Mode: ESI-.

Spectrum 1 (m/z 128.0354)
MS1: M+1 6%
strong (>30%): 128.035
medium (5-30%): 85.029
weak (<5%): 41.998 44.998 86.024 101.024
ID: Composition C5H6NO3-; not identified further. Confidence 1.00. RT 0.4 min. Energy setting: 30.
Peaks:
41.998: CNO- (C4H6O2 lost)
44.998: CHO2- (C4H5NO lost)
85.029: C4H5O2- (HNCO lost)
86.024: C3H4NO2- (C2H2O lost)
101.024: C4H5O3- (HCN lost)
128.035: C5H6NO3- precursor

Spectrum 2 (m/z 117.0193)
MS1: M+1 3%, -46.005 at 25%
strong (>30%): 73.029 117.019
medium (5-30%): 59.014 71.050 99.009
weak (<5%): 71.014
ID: Composition C4H5O4-; not identified further. Confidence 1.00. RT 0.4 min. Energy setting: 30.
Peaks:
59.014: C2H3O2- (C2H2O2 lost)
73.029: C3H5O2- (CO2 lost)
99.009: C4H3O3- (H2O lost)
117.019: C4H5O4- precursor

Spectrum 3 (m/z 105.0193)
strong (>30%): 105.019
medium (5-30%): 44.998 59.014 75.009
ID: Composition C3H5O4-; not identified further. Likely class: Organooxygen compounds. Confidence 1.00. RT 0.5 min. Energy setting: 30.
Peaks:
44.998: CHO2- (C2H4O2 lost)
59.014: C2H3O2- (CH2O2 lost)
75.009: C2H3O3- (CH2O lost)
105.019: C3H5O4- precursor

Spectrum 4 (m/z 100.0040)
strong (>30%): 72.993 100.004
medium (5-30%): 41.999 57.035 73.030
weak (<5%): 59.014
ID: Ion C3H2NO3-, likely [M-H]- of C3H3NO3; structure open. Confidence 0.99. RT 0.5 min. Energy setting: 30.
Peaks:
41.999: CNO- (C2H2O2 lost)
72.993: C2HO3- (HCN lost)
100.004: C3H2NO3- precursor
Chance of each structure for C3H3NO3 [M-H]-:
0.15 2-cyano-2-hydroxyacetic acid, N#CC(O)C(=O)O (in silico)
0.05 [C-]#[N+]C(O)C(=O)O (in silico)
0.80 not listed

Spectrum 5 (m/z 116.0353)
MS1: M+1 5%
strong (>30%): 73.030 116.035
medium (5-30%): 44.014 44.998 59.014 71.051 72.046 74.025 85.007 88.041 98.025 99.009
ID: Ion C4H6NO3-, likely [M-H]- of C4H7NO3; structure open. Confidence 0.99. RT 0.5 min. Energy setting: 30.
Peaks:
44.014: CH2NO- (C3H4O2 lost)
44.998: CHO2- (C3H5NO lost)
59.014: C2H3O2- (C2H3NO lost)
72.046: C3H6NO- (CO2 lost)
73.030: C3H5O2- (HNCO lost)
74.025: C2H4NO2- (C2H2O lost)
88.041: C3H6NO2- (CO lost)
98.025: C4H4NO2- (H2O lost)
99.009: C4H3O3- (NH3 lost)
116.035: C4H6NO3- precursor
Chance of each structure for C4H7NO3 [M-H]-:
0.10 Succinamic acid, NC(=O)CCC(=O)O
0.90 not listed

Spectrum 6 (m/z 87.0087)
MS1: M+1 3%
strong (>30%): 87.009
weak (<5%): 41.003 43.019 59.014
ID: Composition C3H3O3-; not identified further. Confidence 1.00. RT 0.5 min. Energy setting: 30.
Peaks:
41.003: C2HO- (CH2O2 lost)
43.019: C2H3O- (CO2 lost)
59.014: C2H3O2- (CO lost)
87.009: C3H3O3- precursor

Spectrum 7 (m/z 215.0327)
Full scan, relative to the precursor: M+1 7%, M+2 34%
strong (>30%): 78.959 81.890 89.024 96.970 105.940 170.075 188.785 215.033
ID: Ion C5H12O7P-, likely [M-H]- of C5H13O7P; structure open. Likely class: Organic phosphoric acids and derivatives. Confidence 0.97. RT 0.6 min. Energy setting: 30.
Peaks:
78.959: O3P-
89.024: C3H5O3-
96.970: H2O4P-
215.033: C5H12O7P- precursor
Chance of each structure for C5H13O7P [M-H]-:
0.43 2-C-Methylerythritol 4-phosphate, CC(O)(CO)C(O)COP(=O)(O)O
0.05 1-hydroxy-pentane-3,4-diol-5-phosphate, O=P(O)(O)OCC(O)C(O)CCO
0.52 not listed

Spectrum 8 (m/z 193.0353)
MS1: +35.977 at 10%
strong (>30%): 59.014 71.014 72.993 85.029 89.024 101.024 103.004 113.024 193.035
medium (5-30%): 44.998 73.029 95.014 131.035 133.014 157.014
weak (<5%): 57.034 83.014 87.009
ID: Composition C6H9O7-; not identified further. Confidence 1.00. RT 0.6 min. Energy setting: 30.
Peaks:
44.998: CHO2-
59.014: C2H3O2-
71.014: C3H3O2-
72.993: C2HO3-
73.029: C3H5O2-
85.029: C4H5O2-
89.024: C3H5O3-
95.014: C5H3O2- (CH6O5 lost)
101.024: C4H5O3- (C2H4O4 lost)
103.004: C3H3O4- (C3H6O3 lost)
113.024: C5H5O3- (CH4O4 lost)
131.035: C5H7O4- (CH2O3 lost)
133.014: C4H5O5- (C2H4O2 lost)
157.014: C6H5O5- (2 H2O lost)
193.035: C6H9O7- precursor

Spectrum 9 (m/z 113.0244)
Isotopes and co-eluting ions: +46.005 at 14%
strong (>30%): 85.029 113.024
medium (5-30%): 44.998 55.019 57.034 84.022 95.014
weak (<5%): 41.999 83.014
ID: Composition C5H5O3-; not identified further. May be an in-source fragment. Confidence 1.00. RT 0.7 min. Energy setting: 30.
Peaks:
44.998: CHO2- (C4H4O lost)
55.019: C3H3O- (C2H2O2 lost)
57.034: C3H5O- (C2O2 lost)
85.029: C4H5O2- (CO lost)
95.014: C5H3O2- (H2O lost)
113.024: C5H5O3- precursor

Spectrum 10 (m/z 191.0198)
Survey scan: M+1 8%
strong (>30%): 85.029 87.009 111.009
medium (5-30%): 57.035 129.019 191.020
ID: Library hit: Citric acid; C6H8O7; [M-H]-; O=C(O)CC(O)(CC(=O)O)C(=O)O. RT 0.7 min. Energy setting: 30.
Peaks:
57.035: C3H5O-
85.029: C4H5O2-
87.009: C3H3O3-
111.009: C5H3O3- (CH4O4 lost)
129.019: C5H5O4- (CH2O3 lost)
191.020: C6H7O7- precursor

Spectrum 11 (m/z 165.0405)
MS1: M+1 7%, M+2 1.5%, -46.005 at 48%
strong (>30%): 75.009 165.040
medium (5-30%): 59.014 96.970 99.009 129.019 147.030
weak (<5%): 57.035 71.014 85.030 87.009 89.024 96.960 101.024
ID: Composition C5H9O6-; not identified further. Likely class: Organooxygen compounds. Confidence 1.00. RT 0.7 min. Energy setting: 30.
Peaks:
57.035: C3H5O-
59.014: C2H3O2-
75.009: C2H3O3- (C3H6O3 lost)
85.030: C4H5O2- (CH4O4 lost)
87.009: C3H3O3- (C2H6O3 lost)
89.024: C3H5O3- (C2H4O3 lost)
99.009: C4H3O3- (CH6O3 lost)
129.019: C5H5O4- (2 H2O lost)
147.030: C5H7O5- (H2O lost)
165.040: C5H9O6- precursor

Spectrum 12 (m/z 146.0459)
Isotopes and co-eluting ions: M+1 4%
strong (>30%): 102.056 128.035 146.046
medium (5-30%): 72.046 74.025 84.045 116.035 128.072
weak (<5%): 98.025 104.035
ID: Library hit: glutamic acid; C5H9NO4; [M-H]-; O=C(O)C(N)CCC(=O)O. Belongs to Carboxylic acids and derivatives. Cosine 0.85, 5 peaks. RT 0.7 min. Energy setting: 30.
Peaks:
74.025: C2H4NO2- glycinate
102.056: C4H8NO2- (CO2 lost)
128.035: C5H6NO3- (H2O lost)
146.046: C5H8NO4- precursor

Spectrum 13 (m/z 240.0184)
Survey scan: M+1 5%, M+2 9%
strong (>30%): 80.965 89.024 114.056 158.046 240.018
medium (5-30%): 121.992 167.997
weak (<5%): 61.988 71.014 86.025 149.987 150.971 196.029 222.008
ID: Ion C6H10NO7S-, likely [M-H]- of C6H11NO7S; structure open. Likely class: Carboxylic acids and derivatives. Confidence 0.99. RT 0.7 min. Energy setting: 30.
Peaks:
71.014: C3H3O2-
80.965: HO3S-
86.025: C3H4NO2-
89.024: C3H5O3-
114.056: C5H8NO2-
121.992: C2H4NO3S-
149.987: C3H4NO4S- (C3H6O3 lost)
150.971: C3H3O5S- (C3H7NO2 lost)
158.046: C6H8NO4- (H2O3S lost)
167.997: C3H6NO5S- (C3H4O2 lost)
196.029: C5H10NO5S- (CO2 lost)
240.018: C6H10NO7S- precursor
Chance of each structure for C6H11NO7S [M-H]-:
0.14 CC(O)C(=O)NC(CS(=O)(=O)O)C(=O)O (in silico)
0.07 CC(OC(=O)C(N)CS(=O)(=O)O)C(=O)O (in silico)
0.79 not listed

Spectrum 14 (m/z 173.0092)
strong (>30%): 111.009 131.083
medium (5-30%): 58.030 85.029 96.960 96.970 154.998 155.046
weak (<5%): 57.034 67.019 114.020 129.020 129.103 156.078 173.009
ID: Ion C6H5O6-, likely [M-H]- of C6H6O6; structure open. Confidence 0.91. RT 0.7 min. Energy setting: 30.
Peaks:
85.029: C4H5O2- (C2O4 lost)
111.009: C5H3O3- (CH2O3 lost)
129.020: C5H5O4- (CO2 lost)
173.009: C6H5O6- precursor
Chance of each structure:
0.06 4-hydroxy-2,6-dioxooxane-4-carboxylic acid, O=C1CC(O)(C(=O)O)CC(=O)O1 as [M-H]- (in silico)
0.06 5-oxooxolane-2,3-dicarboxylic acid, O=C1CC(C(=O)O)C(C(=O)O)O1 as [M-H]-
0.05 3-(carboxymethyl)-4-oxooxetane-2-carboxylic acid, O=C(O)CC1C(=O)OC1C(=O)O as [M-H]-
0.04 3,4-dihydroxyhexa-2,4-dienedioic acid, O=C(O)C=C(O)C(O)=CC(=O)O as [M-H]-
0.04 Citric acid, O=C(O)CC(O)(CC(=O)O)C(=O)O as [M-H-H2O]-
0.75 not listed

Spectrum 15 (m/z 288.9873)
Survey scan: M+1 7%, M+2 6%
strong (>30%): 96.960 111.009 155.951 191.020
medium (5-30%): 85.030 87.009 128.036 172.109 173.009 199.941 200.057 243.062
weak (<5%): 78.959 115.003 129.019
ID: Composition C6H9O11S-; not identified further. Confidence 0.98. RT 0.8 min. Energy setting: 30.
Peaks:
85.030: C4H5O2-
87.009: C3H3O3-
96.960: HO4S-
111.009: C5H3O3-
129.019: C5H5O4-
191.020: C6H7O7- (H2O4S lost)

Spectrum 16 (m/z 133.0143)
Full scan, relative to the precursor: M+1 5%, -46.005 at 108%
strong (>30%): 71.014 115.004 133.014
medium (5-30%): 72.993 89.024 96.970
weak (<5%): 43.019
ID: [M-H]- of Malic acid (C4H6O5); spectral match. C(=O)(O)C(O)CC(=O)O. Belongs to Organic acids and derivatives > Hydroxy acids and derivatives. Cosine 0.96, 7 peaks. RT 0.8 min. Energy setting: 30.
Peaks:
43.019: C2H3O- (C2H2O4 lost)
71.014: C3H3O2- (CH2O3 lost)
72.993: C2HO3- (C2H4O2 lost)
89.024: C3H5O3- (CO2 lost)
115.004: C4H3O4- (H2O lost)
133.014: C4H5O5- precursor

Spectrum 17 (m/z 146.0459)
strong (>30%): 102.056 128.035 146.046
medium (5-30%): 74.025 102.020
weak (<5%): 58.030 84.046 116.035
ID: glutamic acid, NC(CCC(=O)O)C(=O)O; C5H9NO4, [M-H]-. No standard was run. Likely class: Carboxylic acids and derivatives. Confidence 0.94. RT 0.8 min. Energy setting: 30.
Peaks:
58.030: C2H4NO- (C3H4O3 lost)
74.025: C2H4NO2- glycinate
102.020: C3H4NO3- (C2H4O lost)
102.056: C4H8NO2- (CO2 lost)
116.035: C4H6NO3- (CH2O lost)
128.035: C5H6NO3- (H2O lost)
146.046: C5H8NO4- precursor
Chance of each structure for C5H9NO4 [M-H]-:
0.94 glutamic acid, NC(CCC(=O)O)C(=O)O
0.06 not listed

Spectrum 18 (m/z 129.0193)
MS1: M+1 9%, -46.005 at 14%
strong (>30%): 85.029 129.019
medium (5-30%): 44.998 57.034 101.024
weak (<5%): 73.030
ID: Composition C5H5O4-; not identified further. Confidence 1.00. RT 0.8 min. Energy setting: 30.
Peaks:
44.998: CHO2- (C4H4O2 lost)
57.034: C3H5O- (C2O3 lost)
85.029: C4H5O2- (CO2 lost)
101.024: C4H5O3- (CO lost)
129.019: C5H5O4- precursor

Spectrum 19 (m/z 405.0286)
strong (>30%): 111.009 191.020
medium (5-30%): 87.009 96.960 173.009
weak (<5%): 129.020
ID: Formula only (level 4): C18H14O9S, [M-H]-. RT 0.8 min. Energy setting: 30.
Peaks:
87.009: C3H3O3-
96.960: HO4S-
111.009: C5H3O3-
173.009: C6H5O6-
191.020: C6H7O7-

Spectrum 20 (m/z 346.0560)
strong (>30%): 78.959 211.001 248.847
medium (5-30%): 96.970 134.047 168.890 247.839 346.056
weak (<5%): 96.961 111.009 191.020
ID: Composition C10H13N5O7P-; not identified further. Likely class: Purine nucleotides. Confidence 0.97. RT 0.8 min. Energy setting: 30.
Peaks:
78.959: O3P-
96.970: H2O4P-
134.047: C5H4N5-
211.001: C5H8O7P-
346.056: C10H13N5O7P- precursor

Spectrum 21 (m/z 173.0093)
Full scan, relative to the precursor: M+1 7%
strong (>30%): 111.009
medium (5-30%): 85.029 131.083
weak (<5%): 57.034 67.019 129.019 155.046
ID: Composition C6H5O6-; not identified further. Confidence 1.00. RT 0.8 min. Energy setting: 30.
Peaks:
57.034: C3H5O-
67.019: C4H3O-
85.029: C4H5O2- (C2O4 lost)
111.009: C5H3O3- (CH2O3 lost)
129.019: C5H5O4- (CO2 lost)

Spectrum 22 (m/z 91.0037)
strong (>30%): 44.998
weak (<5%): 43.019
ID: Composition C2H3O4-; not identified further. This ion alone may not settle the call. Confidence 0.98. RT 0.8 min. Energy setting: 30.
Peaks:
44.998: CHO2- (CH2O2 lost)

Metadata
Source: Lacticaseibacillus casei
Mass spectrometer: Thermo Orbitrap Exploris 120
Method: negative ion mode, reversed phase
Material: bacterial cells
Dose: 1.5 mM
Treatment: hydrogen peroxide oxidative stress
Genotype: wild type
Medium: MRS
Time: 2 hours
Data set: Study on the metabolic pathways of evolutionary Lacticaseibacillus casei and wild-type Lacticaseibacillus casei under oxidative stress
